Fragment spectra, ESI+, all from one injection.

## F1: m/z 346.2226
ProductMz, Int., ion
79.054, 122, C6H7+
81.070, 133, C6H9+
83.049, 162, C5H7O+
83.086, 218, C6H11+
85.065, 158, C5H9O+
93.070, 220, C7H9+
95.049, 109, C6H7O+
95.085, 140, C7H11+
97.101, 198, C7H13+
99.044, 257, C5H7O2+
105.070, 118, C8H9+
107.086, 581, C8H11+
112.076, 920, 
113.060, 680, C6H9O2+
123.080, 180, C8H11O+
125.060, 239, C7H9O2+
125.096, 570, 
127.075, 147, C7H11O2+
135.081, 125, 
137.096, 103, C9H13O+
139.075, 104, C8H11O2+
143.107, 359, C8H15O2+
145.101, 105, C11H13+
149.096, 125, C10H13O+
151.076, 118, C9H11O2+
153.091, 143, C9H13O2+
154.086, 999, C8H12NO2+
157.101, 119, C12H13+
167.107, 130, C10H15O2+
172.096, 158, C8H14NO3+
195.101, 138, 
212.129, 151, C11H18NO3+
275.166, 97, 
293.174, 212, C17H25O4+
311.185, 146, C17H27O5+
314.110, 204, 
ID: Tentative composition C17H32NO6+. tR 3.4 min.

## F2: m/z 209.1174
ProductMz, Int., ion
81.070, 251, C6H9+
83.049, 280, C5H7O+
91.054, 159, C7H7+
93.070, 390, C7H9+
95.049, 142, C6H7O+
95.086, 141, C7H11+
99.044, 383, C5H7O2+
99.080, 156, C6H11O+
105.070, 248, C8H9+
107.086, 300, C8H11+
109.065, 514, C7H9O+
109.101, 147, C8H13+
111.044, 369, C6H7O2+
111.080, 245, C7H11O+
119.086, 217, C9H11+
121.065, 359, C8H9O+
121.101, 234, C9H13+
123.080, 268, C8H11O+
125.060, 201, C7H9O2+
131.086, 211, C10H11+
133.101, 294, C10H13+
135.080, 164, 
135.117, 233, C10H15+
145.101, 739, C11H13+
147.117, 166, C11H15+
149.060, 300, C9H9O2+
149.096, 359, C10H13O+
151.112, 459, C10H15O+
153.091, 200, C9H13O2+
163.112, 732, C11H15O+
173.096, 185, C12H13O+
173.132, 166, 
177.055, 199, 
191.107, 999, C12H15O2+
191.143, 203, 
209.117, 727, precursor
ID: Ion formula C12H17O3+; adduct and structure open. tR 3.4 min.

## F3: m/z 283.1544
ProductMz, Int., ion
81.070, 60, C6H9+
83.049, 75, C5H7O+
93.070, 108, C7H9+
95.049, 99, C6H7O+
95.086, 103, C7H11+
97.065, 82, C6H9O+
99.044, 684, C5H7O2+
101.060, 445, C5H9O2+
107.086, 74, C8H11+
109.065, 146, C7H9O+
111.080, 92, C7H11O+
119.085, 83, C9H11+
121.065, 67, C8H9O+
121.101, 60, C9H13+
123.080, 91, C8H11O+
129.055, 92, C6H9O3+
137.096, 221, C9H13O+
139.075, 72, C8H11O2+
145.101, 106, C11H13+
147.080, 92, C10H11O+
149.096, 87, C10H13O+
159.117, 73, C12H15+
161.096, 62, C11H13O+
163.112, 147, C11H15O+
165.091, 172, C10H13O2+
167.107, 95, C10H15O2+
183.102, 125, C10H15O3+
187.112, 153, C13H15O+
189.091, 65, C12H13O2+
205.122, 632, C13H17O2+
207.102, 73, C12H15O3+
223.133, 626, C13H19O3+
229.122, 114, C15H17O2+
247.133, 599, C15H19O3+
265.143, 999, C15H21O4+
283.153, 183, precursor
ID: Ion formula C15H23O5+; adduct and structure open. tR 3.4 min.

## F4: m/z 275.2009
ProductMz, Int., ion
81.070, 208, C6H9+
93.070, 300, C7H9+
95.085, 290, C7H11+
99.044, 398, C5H7O2+
105.070, 317, C8H9+
107.085, 436, C8H11+
109.065, 277, C7H9O+
109.101, 369, C8H13+
119.086, 456, C9H11+
121.065, 184, C8H9O+
121.101, 183, C9H13+
123.080, 560, C8H11O+
125.096, 190, 
131.085, 230, C10H11+
133.101, 369, C10H13+
135.080, 523, 
135.117, 229, C10H15+
137.096, 159, C9H13O+
145.101, 300, C11H13+
147.081, 169, C10H11O+
147.117, 583, C11H15+
149.096, 515, C10H13O+
157.101, 241, C12H13+
159.117, 328, C12H15+
161.096, 194, C11H13O+
171.117, 310, C13H15+
173.132, 175, C13H17+
175.112, 237, C12H15O+
177.127, 144, C12H17O+
189.127, 634, C13H17O+
197.133, 162, C15H17+
199.148, 251, C15H19+
217.158, 241, C15H21O+
239.179, 144, C18H23+
257.190, 375, C18H25O+
275.201, 999, precursor
ID: Ion formula C18H27O2+; adduct and structure open. tR 3.4 min.

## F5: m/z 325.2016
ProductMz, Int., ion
81.070, 192, C6H9+
93.070, 288, C7H9+
95.049, 310, C6H7O+
95.085, 221, C7H11+
97.065, 206, C6H9O+
99.044, 999, C5H7O2+
107.086, 354, C8H11+
109.065, 370, C7H9O+
109.101, 206, C8H13+
111.081, 255, C7H11O+
119.086, 308, C9H11+
121.065, 212, C8H9O+
121.101, 222, C9H13+
123.080, 405, C8H11O+
125.060, 225, C7H9O2+
125.096, 433, 
133.101, 179, C10H13+
135.080, 331, 
137.096, 296, C9H13O+
139.075, 188, C8H11O2+
145.101, 253, C11H13+
149.096, 213, C10H13O+
161.096, 267, C11H13O+
163.075, 194, C10H11O2+
163.112, 313, C11H15O+
165.091, 291, C10H13O2+
181.086, 235, C10H13O3+
181.122, 187, C11H17O2+
183.102, 336, C10H15O3+
205.122, 770, C13H17O2+
223.133, 550, C13H19O3+
289.143, 261, 
289.180, 537, C18H25O3+
307.154, 199, 
307.191, 431, C18H27O4+
325.200, 755, precursor
ID: Tentative composition C18H29O5+. tR 3.4 min.

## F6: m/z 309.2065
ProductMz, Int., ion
81.070, 311, C6H9+
85.065, 223, C5H9O+
93.070, 450, C7H9+
95.049, 267, C6H7O+
95.086, 332, C7H11+
97.065, 273, C6H9O+
99.044, 999, C5H7O2+
99.080, 273, C6H11O+
105.070, 256, C8H9+
107.085, 477, C8H11+
109.065, 554, C7H9O+
111.080, 283, C7H11O+
119.086, 405, C9H11+
121.065, 237, C8H9O+
121.101, 467, C9H13+
123.080, 566, C8H11O+
125.060, 233, C7H9O2+
125.096, 419, 
127.075, 313, C7H11O2+
127.112, 261, C8H15O+
133.101, 255, C10H13+
135.080, 363, 
137.096, 245, C9H13O+
139.075, 586, C8H11O2+
145.101, 361, C11H13+
149.096, 356, C10H13O+
153.091, 214, C9H13O2+
161.096, 223, C11H13O+
163.112, 494, C11H15O+
165.091, 305, C10H13O2+
205.122, 483, C13H17O2+
273.149, 277, 
273.185, 358, C18H25O2+
291.160, 328, 
291.195, 603, C18H27O3+
309.205, 342, precursor
ID: Ion formula C18H29O4+; adduct and structure open. tR 3.4 min.

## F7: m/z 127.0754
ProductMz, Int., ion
79.054, 55, C6H7+
81.070, 227, C6H9+
83.049, 999, C5H7O+
85.065, 67, C5H9O+
99.044, 40, C5H7O2+
99.080, 59, C6H11O+
109.029, 34, 
109.065, 103, C7H9O+
109.101, 225, 
127.075, 173, precursor
ID: Ion formula C7H11O2+; adduct and structure open. tR 3.4 min.

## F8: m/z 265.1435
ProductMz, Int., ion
81.070, 45, C6H9+
93.070, 68, C7H9+
95.049, 103, C6H7O+
95.086, 56, C7H11+
97.065, 55, C6H9O+
99.044, 248, C5H7O2+
101.060, 59, C5H9O2+
105.070, 60, C8H9+
107.085, 54, C8H11+
109.065, 98, C7H9O+
119.086, 69, C9H11+
121.065, 95, C8H9O+
123.080, 77, C8H11O+
131.086, 53, C10H11+
135.080, 72, 
137.096, 53, C9H13O+
139.076, 50, C8H11O2+
145.101, 85, C11H13+
147.080, 87, C10H11O+
149.096, 72, C10H13O+
159.117, 69, C12H15+
161.096, 94, C11H13O+
163.112, 75, C11H15O+
165.091, 99, C10H13O2+
167.107, 114, C10H15O2+
177.128, 53, C12H17O+
179.106, 47, C11H15O2+
187.112, 141, C13H15O+
189.091, 59, C12H13O2+
201.128, 65, C14H17O+
205.122, 431, C13H17O2+
207.102, 68, C12H15O3+
223.133, 84, C13H19O3+
229.122, 89, C15H17O2+
247.133, 431, C15H19O3+
265.143, 999, precursor
ID: Ion formula C15H21O4+; adduct and structure open. tR 3.4 min.

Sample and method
Study organism: Homo sapiens
MS platform: Q Exactive
Preparation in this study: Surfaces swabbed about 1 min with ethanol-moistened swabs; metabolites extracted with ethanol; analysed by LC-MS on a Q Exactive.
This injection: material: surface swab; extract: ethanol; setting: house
Data set: Homechem LCMS data
Accession: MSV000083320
